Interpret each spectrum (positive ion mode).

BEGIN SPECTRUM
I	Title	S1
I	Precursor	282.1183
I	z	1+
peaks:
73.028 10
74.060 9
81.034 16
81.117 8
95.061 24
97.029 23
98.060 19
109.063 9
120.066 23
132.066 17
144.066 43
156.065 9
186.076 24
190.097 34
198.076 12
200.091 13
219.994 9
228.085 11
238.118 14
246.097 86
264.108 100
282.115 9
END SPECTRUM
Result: C10H20NO8+; most likely C10H19NO8 as [M+H]+. No structure assigned. Estimated probability 0.98. It comes off at 12.5 min. Collision energy 30.
Peak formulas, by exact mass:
- m/z 264.108 C10H18NO7+ loss of H2O
- m/z 246.097 C10H16NO6+ loss of 2 H2O
- m/z 200.091 C9H14NO4+ loss of CH6O4
- m/z 198.076 C9H12NO4+ loss of CH8O4
- m/z 186.076 C8H12NO4+ loss of C2H8O4
- m/z 156.065 C7H10NO3+ loss of C3H10O5
- m/z 144.066 C6H10NO3+ loss of C4H10O5
- m/z 132.066 C5H10NO3+ loss of C5H10O5
- m/z 120.066 C4H10NO3+ loss of C6H10O5
- m/z 98.060 C5H8NO+ loss of C5H12O7
- m/z 97.029 C5H5O2+ loss of C5H15NO6
- m/z 81.034 C5H5O+
- m/z 74.060 C3H8NO+
- m/z 73.028 C3H5O2+
Ranked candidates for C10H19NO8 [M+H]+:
- CC(O)C(NCC1(O)OCC(O)C(O)C1O)C(=O)O (0.13)
- CC(O)C(NC(C=O)C(O)C(O)C(O)CO)C(=O)O (in silico) (0.09)
- CC(O)C(N)C(=O)OC(C=O)C(O)C(O)C(O)CO (0.07)
- CC(OCC1OC(O)C(O)C(O)C1O)C(N)C(=O)O (0.05)
- something else (0.66)

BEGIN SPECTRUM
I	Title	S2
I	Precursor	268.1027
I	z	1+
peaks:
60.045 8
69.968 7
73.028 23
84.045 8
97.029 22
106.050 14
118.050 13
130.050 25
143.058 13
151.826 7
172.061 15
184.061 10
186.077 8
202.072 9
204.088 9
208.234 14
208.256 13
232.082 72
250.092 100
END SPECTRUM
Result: C9H18NO8+; most likely C9H17NO8 as [M+H]+. No structure assigned. Estimated probability 0.96. It comes off at 12.6 min. Collision energy 30.
Peak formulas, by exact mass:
- m/z 250.092 C9H16NO7+ loss of H2O
- m/z 232.082 C9H14NO6+ loss of 2 H2O
- m/z 202.072 C8H12NO5+ loss of CH6O3
- m/z 186.077 C8H12NO4+ loss of CH6O4
- m/z 184.061 C8H10NO4+ loss of CH8O4
- m/z 172.061 C7H10NO4+ loss of C2H8O4
- m/z 130.050 C5H8NO3+ loss of C4H10O5
- m/z 118.050 C4H8NO3+ loss of C5H10O5
- m/z 106.050 C3H8NO3+ loss of C6H10O5
- m/z 97.029 C5H5O2+ loss of C4H13NO6
- m/z 84.045 C4H6NO+ loss of C5H12O7
- m/z 73.028 C3H5O2+ loss of C6H13NO6
- m/z 60.045 C2H6NO+

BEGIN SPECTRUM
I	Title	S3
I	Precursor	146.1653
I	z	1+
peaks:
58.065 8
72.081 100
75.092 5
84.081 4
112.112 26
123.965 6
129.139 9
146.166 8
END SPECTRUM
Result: [M+H]+ of spermidine (C7H19N3); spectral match. NCCCCNCCCN. Belongs to Organic nitrogen compounds / Organonitrogen compounds. It comes off at 12.6 min. Collision energy 30.
Peak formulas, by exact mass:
- m/z 146.166 C7H20N3+ precursor
- m/z 129.139 C7H17N2+ loss of NH3
- m/z 75.092 C3H11N2+ loss of C4H9N
- m/z 72.081 C4H10N+ loss of C3H10N2
- m/z 58.065 C3H8N+ loss of C4H12N2

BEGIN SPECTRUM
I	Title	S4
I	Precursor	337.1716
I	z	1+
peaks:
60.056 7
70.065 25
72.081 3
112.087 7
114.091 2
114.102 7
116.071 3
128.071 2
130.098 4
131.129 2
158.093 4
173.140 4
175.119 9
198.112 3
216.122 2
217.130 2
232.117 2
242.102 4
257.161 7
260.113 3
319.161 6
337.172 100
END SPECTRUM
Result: C12H25N4O7+; most likely C12H24N4O7 as [M+H]+. No structure assigned. Estimated probability 1.00. It comes off at 12.6 min. Collision energy 30.
Peak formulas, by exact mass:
- m/z 337.172 C12H25N4O7+ precursor
- m/z 319.161 C12H23N4O6+ loss of H2O
- m/z 260.113 C11H18NO6+ loss of CH7N3O
- m/z 257.161 C11H21N4O3+ loss of CH4O4
- m/z 242.102 C11H16NO5+ loss of CH9N3O2
- m/z 217.130 C8H17N4O3+ loss of C4H8O4
- m/z 216.122 C10H18NO4+ loss of C2H7N3O3
- m/z 198.112 C10H16NO3+ loss of C2H9N3O4
- m/z 175.119 C6H15N4O2+ loss of C6H10O5
- m/z 173.140 C7H17N4O+ loss of C5H8O6
- m/z 158.093 C6H12N3O2+ loss of C6H13NO5
- m/z 131.129 C5H15N4+
- m/z 130.098 C5H12N3O+
- m/z 128.071 C6H10NO2+
- m/z 116.071 C5H10NO2+
- m/z 114.102 C5H12N3+
- m/z 114.091 C6H12NO+
- m/z 112.087 C5H10N3+
- m/z 72.081 C4H10N+
- m/z 70.065 C4H8N+
Ranked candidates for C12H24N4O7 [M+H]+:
- N2-Fructopyranosylarginine, N=C(N)NCCCC(NCC1(O)OCC(O)C(O)C1O)C(=O)O (0.22)
- NC(N)=NCCCC(NCC(=O)C(O)C(O)C(O)CO)C(=O)O (0.09)
- NC(N)=NCCCC(NC1C(O)OC(CO)C(O)C1O)C(=O)O (0.05)
- something else (0.64)

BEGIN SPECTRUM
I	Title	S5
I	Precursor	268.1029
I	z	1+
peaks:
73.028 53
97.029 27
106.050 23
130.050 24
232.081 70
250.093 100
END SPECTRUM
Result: C9H18NO8+; most likely C9H17NO8 as [M+H]+. No structure assigned. Estimated probability 0.99. It comes off at 12.5 min. Collision energy 30.
Peak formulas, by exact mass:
- m/z 250.093 C9H16NO7+ loss of H2O
- m/z 130.050 C5H8NO3+ loss of C4H10O5
- m/z 106.050 C3H8NO3+ loss of C6H10O5
- m/z 97.029 C5H5O2+ loss of C4H13NO6
- m/z 73.028 C3H5O2+ loss of C6H13NO6

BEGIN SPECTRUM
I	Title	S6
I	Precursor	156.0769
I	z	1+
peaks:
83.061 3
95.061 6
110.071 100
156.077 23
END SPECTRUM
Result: Ion formula C6H10N3O2+; adduct and structure open. Class: Carboxylic acids and derivatives. Estimated probability 1.00. It comes off at 12.5 min. Collision energy 30.
Peak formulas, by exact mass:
- m/z 156.077 C6H10N3O2+ precursor
- m/z 110.071 C5H8N3+ loss of CH2O2
- m/z 95.061 C5H7N2+ loss of CH3NO2

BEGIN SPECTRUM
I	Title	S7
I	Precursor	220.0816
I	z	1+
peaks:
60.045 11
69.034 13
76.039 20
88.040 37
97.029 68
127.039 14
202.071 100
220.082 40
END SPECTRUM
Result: Ion formula C8H14NO6+; adduct and structure open. Estimated probability 0.99. It comes off at 12.6 min. Collision energy 30.
Peak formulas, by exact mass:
- m/z 220.082 C8H14NO6+ precursor
- m/z 202.071 C8H12NO5+ loss of H2O
- m/z 127.039 C6H7O3+ loss of C2H7NO3
- m/z 97.029 C5H5O2+ loss of C3H9NO4
- m/z 88.040 C3H6NO2+ loss of C5H8O4
- m/z 76.039 C2H6NO2+ loss of C6H8O4
- m/z 69.034 C4H5O+ loss of C4H9NO5
- m/z 60.045 C2H6NO+ loss of C6H8O5

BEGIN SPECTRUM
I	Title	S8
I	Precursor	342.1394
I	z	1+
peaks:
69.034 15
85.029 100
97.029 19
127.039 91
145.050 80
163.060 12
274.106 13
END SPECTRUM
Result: C12H24NO10+; most likely C12H20O10 as [M+NH4]+. No structure assigned. Estimated probability 0.98. It comes off at 12.6 min. Collision energy 30.
Peak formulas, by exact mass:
- m/z 163.060 C6H11O5+ loss of C6H13NO5
- m/z 145.050 C6H9O4+ loss of C6H15NO6
- m/z 127.039 C6H7O3+
- m/z 97.029 C5H5O2+
- m/z 85.029 C4H5O2+
- m/z 69.034 C4H5O+
Ranked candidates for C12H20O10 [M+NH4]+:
- bis-fructose 2',1:2,1'-dianhydride, OCC1OC2(COC3(CO2)OC(CO)C(O)C3O)C(O)C1O (0.11)
- OCC1OC(O)C(O)C(O)C1OC1OC2COC(C2O)C1O (0.10)
- OCC1OC2OCC3(OCC(O)C(O)C3O)OC2C(O)C1O (0.10)
- OCC1OC2OC3C(OC(CO)C(O)C3O)OC2C(O)C1O (0.10)
- OCC1OC2OCC3(OC(CO)C(O)C3O)OC2C(O)C1O (0.09)
- something else (0.50)

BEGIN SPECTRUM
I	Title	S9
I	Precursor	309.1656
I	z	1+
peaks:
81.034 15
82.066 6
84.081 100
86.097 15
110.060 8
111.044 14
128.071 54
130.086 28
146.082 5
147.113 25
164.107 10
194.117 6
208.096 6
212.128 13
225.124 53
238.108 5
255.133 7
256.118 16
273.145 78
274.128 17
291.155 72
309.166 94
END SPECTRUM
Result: [M+H]+ of C12H24N2O7. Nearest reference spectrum fructosyl-lysine, NC(CCCCNCC(=O)C(O)C(O)C(O)CO)C(=O)O; the fit is partial, so an isomer is as likely. Compound class: Organic acids and derivatives / Carboxylic acids and derivatives. It comes off at 12.6 min. Collision energy 30.
Peak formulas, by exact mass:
- m/z 309.166 C12H25N2O7+ precursor
- m/z 291.155 C12H23N2O6+ loss of H2O
- m/z 273.145 C12H21N2O5+ loss of 2 H2O
- m/z 256.118 C12H18NO5+ loss of 2 H2O + NH3
- m/z 225.124 C11H17N2O3+ loss of CH8O4
- m/z 212.128 C11H18NO3+ loss of CH7NO4
- m/z 194.117 C11H16NO2+ loss of CH9NO5
- m/z 164.107 C10H14NO+ loss of C2H11NO6
- m/z 147.113 C6H15N2O2+ loss of C6H10O5
- m/z 146.082 C6H12NO3+ loss of C6H13NO4
- m/z 130.086 C6H12NO2+ loss of C6H13NO5
- m/z 128.071 C6H10NO2+ loss of C6H15NO5
- m/z 111.044 C6H7O2+ loss of C6H18N2O5
- m/z 110.060 C6H8NO+ loss of C6H17NO6
- m/z 86.097 C5H12N+
- m/z 84.081 C5H10N+
- m/z 82.066 C5H8N+
- m/z 81.034 C5H5O+

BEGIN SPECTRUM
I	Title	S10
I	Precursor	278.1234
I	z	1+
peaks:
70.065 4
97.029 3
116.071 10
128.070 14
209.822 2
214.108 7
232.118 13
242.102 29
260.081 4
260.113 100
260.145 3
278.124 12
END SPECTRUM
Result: C11H20NO7+; most likely C11H19NO7 as [M+H]+. No structure assigned. Class: Carboxylic acids and derivatives. Estimated probability 0.99. It comes off at 12.5 min. Collision energy 30.
Peak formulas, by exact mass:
- m/z 278.124 C11H20NO7+ precursor
- m/z 260.113 C11H18NO6+ loss of H2O
- m/z 242.102 C11H16NO5+ loss of 2 H2O
- m/z 232.118 C10H18NO5+ loss of CH2O2
- m/z 214.108 C10H16NO4+ loss of CH2O2 + H2O
- m/z 128.070 C6H10NO2+ loss of C5H10O5
- m/z 116.071 C5H10NO2+ loss of C6H10O5
Ranked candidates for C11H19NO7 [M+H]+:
- N-(1-Deoxy-1-fructosyl)proline, O=C(O)C1CCCN1CC1(O)OC(CO)C(O)C1O (0.19)
- O=C(O)C1CCCN1CC1(O)OCC(O)C(O)C1O (0.16)
- O=C(OCC1OC(O)C(O)C(O)C1O)C1CCCN1 (0.04)
- O=CC(O)C(O)C(O)C(O)CN1CCCC1C(=O)O (in silico) (0.04)
- something else (0.57)

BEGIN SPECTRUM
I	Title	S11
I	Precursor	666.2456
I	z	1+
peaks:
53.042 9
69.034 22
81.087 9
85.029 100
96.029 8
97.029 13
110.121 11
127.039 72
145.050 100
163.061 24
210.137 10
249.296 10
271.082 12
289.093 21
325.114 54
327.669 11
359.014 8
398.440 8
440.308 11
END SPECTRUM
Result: Ion formula C24H44NO20+; adduct and structure open. Class: Organooxygen compounds. Estimated probability 1.00. It comes off at 12.6 min. Collision energy 30.
Peak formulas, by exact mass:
- m/z 325.114 C12H21O10+
- m/z 271.082 C12H15O7+
- m/z 163.061 C6H11O5+
- m/z 145.050 C6H9O4+
- m/z 127.039 C6H7O3+
- m/z 97.029 C5H5O2+
- m/z 85.029 C4H5O2+
- m/z 69.034 C4H5O+

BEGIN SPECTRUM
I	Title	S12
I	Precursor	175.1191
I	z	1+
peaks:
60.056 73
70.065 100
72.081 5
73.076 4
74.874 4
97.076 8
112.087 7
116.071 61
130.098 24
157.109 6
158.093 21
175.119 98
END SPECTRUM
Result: Neutral formula C6H14N4O2 ([M+H]+); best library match Arginine, SMILES N=C(N)NCCCC(N)C(=O)O. (Organic acids and derivatives > Carboxylic acids and derivatives). It comes off at 12.5 min. Collision energy 30.
Peak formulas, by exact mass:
- m/z 175.119 C6H15N4O2+ precursor
- m/z 158.093 C6H12N3O2+ loss of NH3
- m/z 157.109 C6H13N4O+ loss of H2O
- m/z 130.098 C5H12N3O+ loss of CH3NO
- m/z 116.071 C5H10NO2+ loss of CH5N3
- m/z 112.087 C5H10N3+ loss of CH5NO2
- m/z 72.081 C4H10N+ loss of C2H5N3O2
- m/z 70.065 C4H8N+ loss of C2H7N3O2

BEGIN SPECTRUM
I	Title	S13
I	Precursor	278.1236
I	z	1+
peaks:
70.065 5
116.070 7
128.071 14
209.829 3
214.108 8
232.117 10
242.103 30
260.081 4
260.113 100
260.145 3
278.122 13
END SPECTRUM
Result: C11H20NO7+; most likely C11H19NO7 as [M+H]+. No structure assigned. Class: Carboxylic acids and derivatives. Estimated probability 0.99. It comes off at 12.6 min. Collision energy 30.
Peak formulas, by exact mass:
- m/z 278.122 C11H20NO7+ precursor
- m/z 260.113 C11H18NO6+ loss of H2O
- m/z 242.103 C11H16NO5+ loss of 2 H2O
- m/z 232.117 C10H18NO5+ loss of CH2O2
- m/z 214.108 C10H16NO4+ loss of CH2O2 + H2O
- m/z 128.071 C6H10NO2+ loss of C5H10O5
- m/z 116.070 C5H10NO2+ loss of C6H10O5
- m/z 70.065 C4H8N+
Ranked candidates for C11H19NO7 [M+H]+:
- N-(1-Deoxy-1-fructosyl)proline, O=C(O)C1CCCN1CC1(O)OC(CO)C(O)C1O (0.19)
- O=C(O)C1CCCN1CC1(O)OCC(O)C(O)C1O (0.16)
- O=C(OCC1OC(O)C(O)C(O)C1O)C1CCCN1 (0.04)
- O=CC(O)C(O)C(O)C(O)CN1CCCC1C(=O)O (in silico) (0.04)
- something else (0.57)

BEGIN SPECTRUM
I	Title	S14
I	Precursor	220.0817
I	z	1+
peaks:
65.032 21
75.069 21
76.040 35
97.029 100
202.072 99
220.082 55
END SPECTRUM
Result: Ion formula C8H14NO6+; adduct and structure open. Estimated probability 1.00. It comes off at 12.5 min. Collision energy 30.
Peak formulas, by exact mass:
- m/z 220.082 C8H14NO6+ precursor
- m/z 202.072 C8H12NO5+ loss of H2O
- m/z 97.029 C5H5O2+ loss of C3H9NO4
- m/z 76.040 C2H6NO2+ loss of C6H8O4
Ranked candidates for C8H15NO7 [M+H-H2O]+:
- N-acetyl-glucosaminic acid, CC(=O)NC(C(=O)O)C(O)C(O)C(O)CO (0.26)
- 2-[3,4,5-trihydroxy-6-(hydroxymethyl)oxan-2-yl]oxyacetamide, NC(=O)COC1OC(CO)C(O)C(O)C1O (0.04)
- something else (0.70)

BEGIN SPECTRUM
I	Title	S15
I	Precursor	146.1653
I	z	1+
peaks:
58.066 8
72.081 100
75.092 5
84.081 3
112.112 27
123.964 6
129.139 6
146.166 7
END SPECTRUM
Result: C7H19N3, seen as [M+H]+. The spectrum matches spermidine, NCCCCNCCCN (MSI level 2). Class: Organic nitrogen compounds > Organonitrogen compounds. It comes off at 12.5 min. Collision energy 30.
Peak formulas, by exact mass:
- m/z 146.166 C7H20N3+ precursor
- m/z 129.139 C7H17N2+ loss of NH3
- m/z 75.092 C3H11N2+ loss of C4H9N
- m/z 72.081 C4H10N+ loss of C3H10N2
- m/z 58.066 C3H8N+ loss of C4H12N2

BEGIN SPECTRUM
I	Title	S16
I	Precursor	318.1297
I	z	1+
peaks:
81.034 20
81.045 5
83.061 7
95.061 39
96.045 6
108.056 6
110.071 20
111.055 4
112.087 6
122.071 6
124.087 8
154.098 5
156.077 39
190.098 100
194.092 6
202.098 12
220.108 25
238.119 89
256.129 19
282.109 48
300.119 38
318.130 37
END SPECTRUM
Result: C12H20N3O7+; most likely C12H19N3O7 as [M+H]+. No structure assigned. Class: Carboxylic acids and derivatives. Estimated probability 0.99. It comes off at 12.6 min. Collision energy 30.
Peak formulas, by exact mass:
- m/z 318.130 C12H20N3O7+ precursor
- m/z 300.119 C12H18N3O6+ loss of H2O
- m/z 282.109 C12H16N3O5+ loss of 2 H2O
- m/z 256.129 C11H18N3O4+ loss of CH2O3
- m/z 238.119 C11H16N3O3+ loss of CH4O4
- m/z 220.108 C11H14N3O2+ loss of CH6O5
- m/z 202.098 C11H12N3O+ loss of CH8O6
- m/z 194.092 C9H12N3O2+ loss of C3H8O5
- m/z 190.098 C10H12N3O+ loss of C2H8O6
- m/z 156.077 C6H10N3O2+ loss of C6H10O5
- m/z 154.098 C7H12N3O+ loss of C5H8O6
- m/z 124.087 C6H10N3+ loss of C6H10O7
- m/z 122.071 C6H8N3+ loss of C6H12O7
- m/z 112.087 C5H10N3+
- m/z 111.055 C5H7N2O+
- m/z 110.071 C5H8N3+
- m/z 108.056 C5H6N3+
- m/z 96.045 C5H6NO+
- m/z 95.061 C5H7N2+
- m/z 83.061 C4H7N2+
- m/z 81.045 C4H5N2+
- m/z 81.034 C5H5O+
Ranked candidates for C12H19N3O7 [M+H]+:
- <small>D</small>-Fructose-<small>L</small>-histidine, O=C(O)C(Cc1cnc[nH]1)NCC(=O)C(O)C(O)C(O)CO (0.20)
- N-(1-Deoxy-1-fructosyl)histidine, O=C(O)C(Cc1c[nH]cn1)NCC1(O)OC(CO)C(O)C1O (0.12)
- O=C(O)C(Cc1cnc[nH]1)NCC1(O)OCC(O)C(O)C1O (0.05)
- something else (0.63)

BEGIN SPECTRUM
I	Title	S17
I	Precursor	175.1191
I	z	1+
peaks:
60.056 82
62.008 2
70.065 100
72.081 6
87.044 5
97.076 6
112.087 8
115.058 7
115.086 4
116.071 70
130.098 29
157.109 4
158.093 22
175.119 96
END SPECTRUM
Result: Level 2: Arginine | C6H14N4O2 | [M+H]+ | N=C(N)NCCCC(N)C(=O)O. (Organic acids and derivatives / Carboxylic acids and derivatives). It comes off at 12.6 min. Collision energy 30.
Peak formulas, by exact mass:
- m/z 175.119 C6H15N4O2+ precursor
- m/z 158.093 C6H12N3O2+ loss of NH3
- m/z 157.109 C6H13N4O+ loss of H2O
- m/z 130.098 C5H12N3O+ loss of CH3NO
- m/z 116.071 C5H10NO2+ loss of CH5N3
- m/z 115.086 C5H11N2O+ loss of CH4N2O
- m/z 112.087 C5H10N3+ loss of CH5NO2
- m/z 72.081 C4H10N+ loss of C2H5N3O2
- m/z 70.065 C4H8N+ loss of C2H7N3O2

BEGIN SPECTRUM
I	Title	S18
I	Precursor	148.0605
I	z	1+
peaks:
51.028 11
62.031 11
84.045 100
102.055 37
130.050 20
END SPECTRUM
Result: Ion formula C5H10NO4+; adduct and structure open. Class: Carboxylic acids and derivatives. Estimated probability 1.00. It comes off at 12.6 min. Collision energy 30.
Peak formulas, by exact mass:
- m/z 130.050 C5H8NO3+ loss of H2O
- m/z 102.055 C4H8NO2+ loss of CH2O2
- m/z 84.045 C4H6NO+ loss of CH2O2 + H2O

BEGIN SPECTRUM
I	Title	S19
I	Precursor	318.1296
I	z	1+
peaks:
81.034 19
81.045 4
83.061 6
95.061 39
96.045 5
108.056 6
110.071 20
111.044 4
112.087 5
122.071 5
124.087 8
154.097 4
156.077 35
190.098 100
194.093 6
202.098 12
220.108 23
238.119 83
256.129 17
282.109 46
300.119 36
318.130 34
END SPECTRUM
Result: C12H20N3O7+; most likely C12H19N3O7 as [M+H]+. No structure assigned. Class: Carboxylic acids and derivatives. Estimated probability 0.99. It comes off at 12.5 min. Collision energy 30.
Peak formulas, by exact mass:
- m/z 318.130 C12H20N3O7+ precursor
- m/z 300.119 C12H18N3O6+ loss of H2O
- m/z 282.109 C12H16N3O5+ loss of 2 H2O
- m/z 256.129 C11H18N3O4+ loss of CH2O3
- m/z 238.119 C11H16N3O3+ loss of CH4O4
- m/z 220.108 C11H14N3O2+ loss of CH6O5
- m/z 202.098 C11H12N3O+ loss of CH8O6
- m/z 194.093 C9H12N3O2+ loss of C3H8O5
- m/z 190.098 C10H12N3O+ loss of C2H8O6
- m/z 156.077 C6H10N3O2+ loss of C6H10O5
- m/z 154.097 C7H12N3O+ loss of C5H8O6
- m/z 124.087 C6H10N3+ loss of C6H10O7
- m/z 122.071 C6H8N3+ loss of C6H12O7
- m/z 112.087 C5H10N3+
- m/z 110.071 C5H8N3+
- m/z 108.056 C5H6N3+
- m/z 96.045 C5H6NO+
- m/z 95.061 C5H7N2+
- m/z 83.061 C4H7N2+
- m/z 81.045 C4H5N2+
- m/z 81.034 C5H5O+
Ranked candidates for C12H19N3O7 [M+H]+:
- <small>D</small>-Fructose-<small>L</small>-histidine, O=C(O)C(Cc1cnc[nH]1)NCC(=O)C(O)C(O)C(O)CO (0.20)
- N-(1-Deoxy-1-fructosyl)histidine, O=C(O)C(Cc1c[nH]cn1)NCC1(O)OC(CO)C(O)C1O (0.12)
- O=C(O)C(Cc1cnc[nH]1)NCC1(O)OCC(O)C(O)C1O (0.05)
- something else (0.63)

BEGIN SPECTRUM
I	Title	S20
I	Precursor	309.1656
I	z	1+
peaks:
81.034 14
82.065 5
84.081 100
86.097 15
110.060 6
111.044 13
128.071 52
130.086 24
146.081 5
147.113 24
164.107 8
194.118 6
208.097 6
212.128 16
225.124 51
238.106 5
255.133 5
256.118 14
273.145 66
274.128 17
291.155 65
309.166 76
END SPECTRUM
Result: Tentative: fructosyl-lysine (C12H24N2O7, [M+H]+), NC(CCCCNCC(=O)C(O)C(O)C(O)CO)C(=O)O, or a close isomer. Class: Organic acids and derivatives / Carboxylic acids and derivatives. It comes off at 12.5 min. Collision energy 30.
Peak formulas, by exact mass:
- m/z 309.166 C12H25N2O7+ precursor
- m/z 291.155 C12H23N2O6+ loss of H2O
- m/z 273.145 C12H21N2O5+ loss of 2 H2O
- m/z 256.118 C12H18NO5+ loss of 2 H2O + NH3
- m/z 255.133 C12H19N2O4+ loss of 3 H2O
- m/z 225.124 C11H17N2O3+ loss of CH8O4
- m/z 212.128 C11H18NO3+ loss of CH7NO4
- m/z 194.118 C11H16NO2+ loss of CH9NO5
- m/z 164.107 C10H14NO+ loss of C2H11NO6
- m/z 147.113 C6H15N2O2+ loss of C6H10O5
- m/z 146.081 C6H12NO3+ loss of C6H13NO4
- m/z 130.086 C6H12NO2+ loss of C6H13NO5
- m/z 128.071 C6H10NO2+ loss of C6H15NO5
- m/z 111.044 C6H7O2+ loss of C6H18N2O5
- m/z 110.060 C6H8NO+ loss of C6H17NO6
- m/z 86.097 C5H12N+
- m/z 84.081 C5H10N+
- m/z 82.065 C5H8N+
- m/z 81.034 C5H5O+

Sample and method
Acquired on: Thermo Q Exactive HF hybrid Orbitrap
Run type: pooled QC
Sample: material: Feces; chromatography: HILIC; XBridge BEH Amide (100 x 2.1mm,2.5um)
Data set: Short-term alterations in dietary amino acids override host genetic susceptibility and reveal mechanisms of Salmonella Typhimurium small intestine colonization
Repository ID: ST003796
